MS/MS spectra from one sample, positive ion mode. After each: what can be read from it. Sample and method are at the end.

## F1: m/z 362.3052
362.306 999 C23H40NO2+ (precursor)
91.054 449 C7H7+
270.242 215 C16H32NO2+ (loss of C7H8)
58.066 174 C3H8N+
92.058 17
271.246 16
95.086 7
Ion formula C23H40NO2+; adduct and structure open. (p = 1.00). RT = 5.0 min

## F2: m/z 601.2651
299.138 999 C17H19N2O3+
285.124 165 C16H17N2O3+
303.132 129
300.141 128
271.143 71 C16H19N2O2+
243.112 65 C14H15N2O2+
140.069 31
503.787 20
520.656 20
228.009 17
234.230 17
378.161 17
114.993 16
91.910 15
Ion formula C33H37N4O7+; adduct and structure open. Class: Tetrapyrroles and derivatives. (p = 0.95). RT = 4.9 min

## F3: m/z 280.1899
149.096 999 C10H13O+
245.153 339 C16H21O2+ (loss of H2O + NH3)
81.070 115 C6H9+
95.085 84 C7H11+
127.075 75 C7H11O2+
137.096 62 C9H13O+
67.055 52 C5H7+
150.100 40
201.127 38
263.164 31
109.101 27
85.065 26
227.142 24
109.065 15
123.117 11
246.158 10
68.058 10
Ion formula C16H26NO3+; adduct and structure open. (p = 1.00). RT = 4.9 min

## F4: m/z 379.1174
183.029 999 C8H7O5+
285.075 739 C16H13O5+ (loss of C6H6O)
165.018 688 C8H5O4+
273.076 394 C15H13O5+
379.119 306 C22H19O6+ (precursor)
107.049 254 C7H7O+
95.086 128 C7H11+
81.070 65 C6H9+
109.101 43
247.169 40
153.017 39
147.044 35
191.034 35
67.055 35
184.033 35
121.065 34
361.290 34
197.130 29
137.132 28
54.047 26
91.005 25
Likely formula C22H18O6 ([M+H]+, ion C22H19O6+). Class: Diarylheptanoids. (p = 0.99). RT = 4.8 min.
Structure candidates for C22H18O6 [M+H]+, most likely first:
  0.13 Phelligrin A, O=C1CC(c2ccc(O)cc2)Oc2cc(O)c(Cc3ccccc3O)c(O)c21
  0.04 O=C1CC(c2ccc(O)cc2)Oc2c(Cc3ccccc3O)c(O)cc(O)c21 (in silico)
  0.83 none of these

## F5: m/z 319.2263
165.091 999 C10H13O2+
273.221 410 C19H29O+ (loss of CH2O2)
147.117 309 C11H15+
193.122 251 C12H17O2+
301.179 226
109.101 216 C8H13+
203.107 183 C13H15O2+
81.070 182 C6H9+
283.169 179
149.132 175 C11H17+
125.096 157 C8H13O+
135.117 150 C10H15+
189.091 149 C12H13O2+
133.101 146 C10H13+
319.225 145 C20H31O3+ (precursor)
255.210 144 C19H27+ (loss of CH2O2 + H2O)
149.096 133 C10H13O+
95.085 94 C7H11+
121.101 73 C9H13+
157.101 66 C12H13+
107.086 65 C8H11+
93.070 61 C7H9+
Ion formula C20H31O3+; adduct and structure open. (p = 1.00). RT = 4.9 min

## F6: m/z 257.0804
257.081 999 C15H13O4+ (precursor)
153.018 522 C7H5O4+
131.049 353 C9H7O+
103.054 43 C8H7+
171.029 27
151.039 24 C8H7O3+
81.070 20
154.021 19
140.068 18
215.070 18 C13H11O3+ (loss of C2H2O)
173.060 18 C11H9O2+ (loss of C4H4O2)
132.053 15
224.125 13
225.132 13
107.049 13 C7H7O+
95.086 12
179.033 8 C9H7O4+ (loss of C6H6)
91.054 8
105.070 8
109.101 7
191.070 6 C11H11O3+ (loss of C4H2O)
206.114 6
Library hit: Pinocembrin; C15H12O4; [M+H]+; O=C1CC(c2ccccc2)Oc2cc(O)cc(O)c21. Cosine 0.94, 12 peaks. RT = 5.0 min

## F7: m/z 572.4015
131.070 999 C6H11O3+
59.050 667 C3H7O+
103.075 154 C5H11O2+
447.347 47
177.955 38
303.049 37
Likely formula C27H54O11 ([M+NH4]+, ion C27H58NO11+). (p = 0.98). RT = 4.9 min.
Structure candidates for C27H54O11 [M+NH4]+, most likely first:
  0.10 CC(O)COC(C)COC(C)COC(C)COC(C)COC(C)COC(C)COC(C)COC(C)C(=O)O (in silico)
  0.08 CC(O)COC(C)COC(C)COC(C)C(=O)OC(C)COC(C)COC(C)COC(C)COC(C)CO
  0.07 CC(O)COC(C)COC(C)COC(C)COC(C)COC(C)COC(C)COC(C)COCCC(=O)O
  0.75 none of these

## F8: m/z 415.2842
173.096 999 C12H13O+
191.107 463 C12H15O2+
201.164 183 C15H21+
147.117 166 C11H15+
187.111 166 C13H15O+
397.273 140 C26H37O3+ (loss of H2O)
159.117 138 C12H15+
145.101 126 C11H13+
189.164 125 C14H21+
95.086 124 C7H11+
379.262 115 C26H35O2+ (loss of 2 H2O)
109.101 79 C8H13+
121.101 76 C9H13+
93.070 74 C7H9+
81.070 67 C6H9+
111.081 66 C7H11O+
133.101 66 C10H13+
171.081 60 C12H11O+
135.117 57 C10H15+
173.133 55 C13H17+
119.086 49 C9H11+
107.086 48 C8H11+
Ion formula C26H39O4+; adduct and structure open. (p = 0.97). RT = 5.1 min

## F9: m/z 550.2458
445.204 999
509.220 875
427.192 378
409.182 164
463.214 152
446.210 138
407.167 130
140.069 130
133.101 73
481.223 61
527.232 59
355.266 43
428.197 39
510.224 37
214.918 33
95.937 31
Unknown. RT = 4.7 min

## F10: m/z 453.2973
453.298 999 C27H42NaO4+ (precursor)
411.251 383 C24H36NaO4+ (loss of C3H6)
412.283 268
109.101 191 C8H13+
95.086 96 C7H11+
145.102 96 C11H13+
159.117 90 C12H15+
93.070 74 C7H9+
121.101 72 C9H13+
147.116 68 C11H15+
199.149 59 C15H19+
210.116 55
81.070 55 C6H9+
147.927 53
291.912 51
175.148 50 C13H19+
119.084 45
131.085 44 C10H11+
Ion formula C27H42NaO4+; adduct and structure open. Another ion of the same compound would help confirm this. (p = 0.93). RT = 4.9 min

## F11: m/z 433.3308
415.321 999 C27H43O3+ (loss of H2O)
433.331 692 C27H45O4+ (precursor)
95.086 393 C7H11+
175.112 382
109.101 269 C8H13+
397.311 242 C27H41O2+ (loss of 2 H2O)
81.070 234 C6H9+
121.101 161 C9H13+
147.117 160 C11H15+
107.086 151 C8H11+
416.325 146
135.116 133 C10H15+
133.102 124 C10H13+
159.117 119 C12H15+
379.300 108 C27H39O+ (loss of 3 H2O)
161.132 96 C12H17+
123.117 94 C9H15+
67.055 91 C5H7+
119.086 89 C9H11+
157.101 87 C12H13+
173.133 76 C13H17+
145.101 75 C11H13+
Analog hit: Deoxycholic acid | CC(CCC(=O)O)C1CCC2C3CCC4CC(O)CCC4(C)C3CC(O)C12C | [M+H-H2O]+ | delta +58.0419 | +C3H6O. 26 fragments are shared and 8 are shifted. Ion formula C27H45O4+. The scaffold is a hypothesis. RT = 5.1 min

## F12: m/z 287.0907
287.091 999 C16H15O5+ (precursor)
167.034 620 C8H7O4+
147.044 521 C9H7O2+
185.044 44 C8H9O5+
240.910 25
121.101 17
81.070 16
109.101 14
119.049 13
105.069 11
56.965 11
57.071 9
Ion formula C16H15O5+; adduct and structure open. Class: Flavonoids. (p = 1.00). RT = 5.0 min

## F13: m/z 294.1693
231.138 999 C15H19O2+ (loss of CH5NO2)
259.132 820 C16H19O3+ (loss of H2O + NH3)
277.143 720 C16H21O4+ (loss of NH3)
137.060 486 C8H9O2+
168.101 263 C9H14NO2+
241.122 261 C16H17O2+ (loss of 2 H2O + NH3)
217.122 110 C14H17O2+ (loss of C2H7NO2)
189.127 91 C13H17O+
95.085 90 C7H11+
285.161 84
145.101 80 C11H13+
151.076 71 C9H11O2+
56.965 70
156.881 68
277.173 64
129.065 64
83.086 62 C6H11+
118.001 62
74.875 56
55.004 54
Ion formula C16H24NO4+; adduct and structure open. (p = 0.96). RT = 5.0 min

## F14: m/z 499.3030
499.302 999 C28H44NaO6+ (precursor)
481.292 180 C28H42NaO5+ (loss of H2O)
482.295 27
423.289 26
445.296 9 C27H41O5+ (loss of CH3NaO)
481.355 8
335.189 8
109.101 6
189.125 5
271.131 5
95.086 5
456.387 5
Likely formula C28H44O6 ([M+Na]+, ion C28H44NaO6+). (p = 0.98). RT = 5.0 min

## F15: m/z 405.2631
405.264 999 C24H37O5+ (precursor)
369.242 776 C24H33O3+ (loss of 2 H2O)
387.252 732 C24H35O4+ (loss of H2O)
351.232 551 C24H31O2+ (loss of 3 H2O)
175.111 224 C12H15O+
341.248 210 C23H33O2+ (loss of CH2O2 + H2O)
333.223 191 C24H29O+ (loss of H8O4)
133.101 148 C10H13+
119.086 135 C9H11+
189.127 134 C13H17O+
147.117 133 C11H15+
109.101 133 C8H13+
81.070 126 C6H9+
157.101 125 C12H13+
388.256 125
370.244 124
327.231 119 C22H31O2+ (loss of C2H6O3)
323.236 118 C23H31O+ (loss of CH6O4)
107.086 117 C8H11+
95.085 116 C7H11+
159.117 109 C12H15+
171.117 109 C13H15+
Likely formula C24H36O5 ([M+H]+, ion C24H37O5+). Class: Steroids and steroid derivatives. (p = 0.82). RT = 4.6 min.
Structure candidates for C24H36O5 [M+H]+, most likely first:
  0.15 12alpha-hydroxy-3,7-diketocholanic acid, CC(CCC(=O)O)C1CCC2C3C(=O)CC4CC(=O)CCC4(C)C3CC(O)C12C
  0.09 3alpha,12alpha-Dihydroxy-6-oxo-5beta-chol-7-en-24-oic Acid, CC(CCC(=O)O)C1CCC2C3=CC(=O)C4CC(O)CCC4(C)C3CC(O)C21C
  0.04 6,7-diketolithocholic acid, CC(CCC(=O)O)C1CCC2C3C(=O)C(=O)C4CC(O)CCC4(C)C3CCC12C
  0.04 3alpha-Hydroxy-1,7-dioxo-5beta-cholan-24-oic Acid, CC(CCC(=O)O)C1CCC2C3C(=O)CC4CC(O)CC(=O)C4(C)C3CCC12C
  0.03 2beta,3beta-Dihydroxy-6-oxo-5alpha-chol-7-en-24-oic acid, CC(CCC(=O)O)C1CCC2C3=CC(=O)C4CC(O)C(O)CC4(C)C3CCC21C
  0.65 none of these

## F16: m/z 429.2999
411.289 999 C27H39O3+ (loss of H2O)
95.086 767 C7H11+
393.278 517 C27H37O2+ (loss of 2 H2O)
109.101 488 C8H13+
119.085 479 C9H11+
107.085 304 C8H11+
159.117 271 C12H15+
171.117 252 C13H15+
121.101 226 C9H13+
253.195 211 C19H25+
147.116 207 C11H15+
93.070 204 C7H9+
83.049 198 C5H7O+
81.070 187 C6H9+
383.299 178
55.055 173 C4H7+
269.190 165 C19H25O+
133.102 162 C10H13+
173.132 154 C13H17+
105.070 153 C8H9+
201.165 146 C15H21+
199.149 141 C15H19+
Ion formula C27H41O4+; adduct and structure open. (p = 1.00). RT = 4.8 min

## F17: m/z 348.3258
348.326 999 C23H42NO+ (precursor)
91.054 404 C7H7+
256.263 228 C16H34NO+ (loss of C7H8)
58.066 120 C3H8N+
180.102 51
329.080 10
257.217 10
121.100 9
Ion formula C23H42NO+; adduct and structure open. Class: Benzene and substituted derivatives. (p = 1.00). RT = 5.1 min

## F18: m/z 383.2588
383.258 999 C25H35O3+ (precursor)
365.247 347 C25H33O2+ (loss of H2O)
109.101 231 C8H13+
283.205 123 C20H27O+
265.195 111 C20H25+
133.101 109 C10H13+
81.070 109 C6H9+
183.117 86 C14H15+
209.131 82
95.086 80 C7H11+
135.117 77 C10H15+
157.101 72 C12H13+
379.122 68
119.085 68 C9H11+
282.197 63 C20H26O+•
55.055 59 C4H7+
320.221 59
196.154 57
241.161 55
187.997 55
185.955 54
85.065 52 C5H9O+
Ion formula probably C25H35O3+. (p = 0.70). RT = 4.7 min

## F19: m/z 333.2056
315.196 999 C20H27O3+ (loss of H2O)
147.081 513 C10H11O+
333.206 488 C20H29O4+ (precursor)
287.200 171 C19H27O2+ (loss of CH2O2)
316.199 153
269.190 144 C19H25O+ (loss of CH2O2 + H2O)
107.086 64 C8H11+
81.070 57 C6H9+
109.101 45 C8H13+
95.085 45 C7H11+
119.085 44 C9H11+
187.112 41 C13H15O+
121.102 38
93.070 38
185.130 37
159.117 36
133.100 35
149.133 33
135.117 32
105.070 32
270.193 32
241.196 31
Ion formula C20H29O4+; adduct and structure open. (p = 1.00). RT = 4.7 min

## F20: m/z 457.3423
439.332 999 C28H43N2O2+ (loss of H2O)
457.343 239 C28H45N2O3+ (precursor)
440.335 141
109.076 48 C6H9N2+
123.092 39
107.086 17
109.101 15
95.085 12
81.070 12
Likely formula C28H44N2O3 ([M+H]+, ion C28H45N2O3+). (p = 0.91). RT = 5.1 min

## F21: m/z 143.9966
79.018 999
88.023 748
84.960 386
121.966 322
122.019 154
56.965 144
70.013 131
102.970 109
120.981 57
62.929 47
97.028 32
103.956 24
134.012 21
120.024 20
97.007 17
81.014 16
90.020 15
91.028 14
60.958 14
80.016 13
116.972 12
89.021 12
No annotation. RT = 4.8 min

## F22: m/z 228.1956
95.085 999 C7H11+
163.940 669
109.102 627 C8H13+
175.148 515 C13H19+ (loss of 2 H2O + NH3)
67.055 423 C5H7+
81.070 393 C6H9+
181.951 373
163.965 343
83.086 219 C6H11+
97.101 207 C7H13+
55.055 177 C4H7+
193.159 168 C13H21O+ (loss of H2O + NH3)
119.085 165 C9H11+
133.101 159 C10H13+ (loss of C3H13NO2)
186.956 152
146.961 139
93.070 112 C7H9+
97.065 108 C6H9O+
69.070 107 C5H9+
128.951 104
107.085 99 C8H11+
138.877 88
Ion formula C13H26NO2+; adduct and structure open. (p = 1.00). RT = 4.8 min

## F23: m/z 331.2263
331.227 999 C21H31O3+ (precursor)
163.112 376 C11H15O+
271.205 245 C19H27O+ (loss of C2H4O2)
320.110 136
145.101 124 C11H13+
149.060 122 C9H9O2+
121.065 118 C8H9O+
105.070 115 C8H9+
93.070 112 C7H9+
107.086 99 C8H11+
203.107 95 C13H15O2+
133.101 93 C10H13+
95.085 89 C7H11+
109.101 83 C8H13+
121.102 82 C9H13+
267.173 82
285.221 75 C20H29O+ (loss of CH2O2)
103.125 71
161.132 71 C12H17+
69.095 67
135.081 65 C9H11O+
119.086 62 C9H11+
Ion formula C21H31O3+; adduct and structure open. (p = 0.99). RT = 4.9 min.
Structure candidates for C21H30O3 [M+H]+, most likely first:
  0.21 C=C1CC23CCC4C(C)(C(=O)OC)CCCC4(C)C2CC1C(=O)C3
  0.06 COC(=O)C1(C)CCCC2(C)C3Cc4occc4C(C)C3CCC12
  0.05 C=C1C(=O)C23CCC4C(C)(C(=O)O)CCCC4(C)C2CCC1(C)C3
  0.04 COC(=O)C1(C)CCCC2(C)C3CC(=O)C(C(C)C)=CC3=CCC12
  0.64 none of these

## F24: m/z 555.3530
357.279 999 C24H37O2+
81.070 420 C6H9+
153.041 418
161.133 243 C12H17+
135.117 219 C10H15+
133.101 75 C10H13+
221.155 75 C14H21O2+
215.178 70 C16H23+
85.028 66 C4H5O2+
175.148 62 C13H19+
355.263 55
109.101 55 C8H13+
534.124 54
180.103 52
147.116 50 C11H15+
261.186 48 C17H25O2+
510.133 46
461.103 45
242.916 44
83.085 42 C6H11+
105.070 41 C8H9+
Likely formula C30H50O9 ([M+H]+, ion C30H51O9+). Class: Steroids and steroid derivatives. (p = 0.91). RT = 4.7 min.
Structure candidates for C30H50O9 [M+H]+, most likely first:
  0.10 CC(CCC(=O)O)C1CCC2C3CC(OC4OC(CO)C(O)C(O)C4O)C4CC(O)CCC4(C)C3CCC12C
  0.05 CC(CCC(=O)O)C1CCC2C3CCC4CC(OC5OC(CO)C(O)C(O)C5O)CCC4(C)C3CC(O)C12C
  0.85 none of these

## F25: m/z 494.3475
423.288 999 C28H39O3+ (loss of H9NO3)
107.085 190 C8H11+
95.085 190 C7H11+
121.101 186 C9H13+
149.096 179 C10H13O+
197.133 175 C15H17+
81.070 172 C6H9+
441.299 156 C28H41O4+ (loss of 2 H2O + NH3)
424.290 152
405.281 118 C28H37O2+ (loss of H11NO4)
109.101 116 C8H13+
133.102 114 C10H13+
201.164 107 C15H21+
449.260 103
140.069 102
258.791 101
123.116 88 C9H15+
135.932 86
257.055 85
248.239 84 C17H30N+
145.101 78 C11H13+
71.919 78
Likely formula C28H44O6 ([M+NH4]+, ion C28H48NO6+). (p = 0.91). RT = 5.0 min

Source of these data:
Sample origin: Rattus norvegicus
Mass spectrometer: maXis
Preparation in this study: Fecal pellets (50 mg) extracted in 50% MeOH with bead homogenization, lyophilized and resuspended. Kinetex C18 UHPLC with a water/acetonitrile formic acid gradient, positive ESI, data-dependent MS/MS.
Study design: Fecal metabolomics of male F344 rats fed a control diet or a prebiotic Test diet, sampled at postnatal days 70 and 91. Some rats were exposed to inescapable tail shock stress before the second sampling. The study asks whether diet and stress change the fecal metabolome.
Run details: material: feces; method: C18 reverse-phase LC-MS/MS, positive polarity
Study: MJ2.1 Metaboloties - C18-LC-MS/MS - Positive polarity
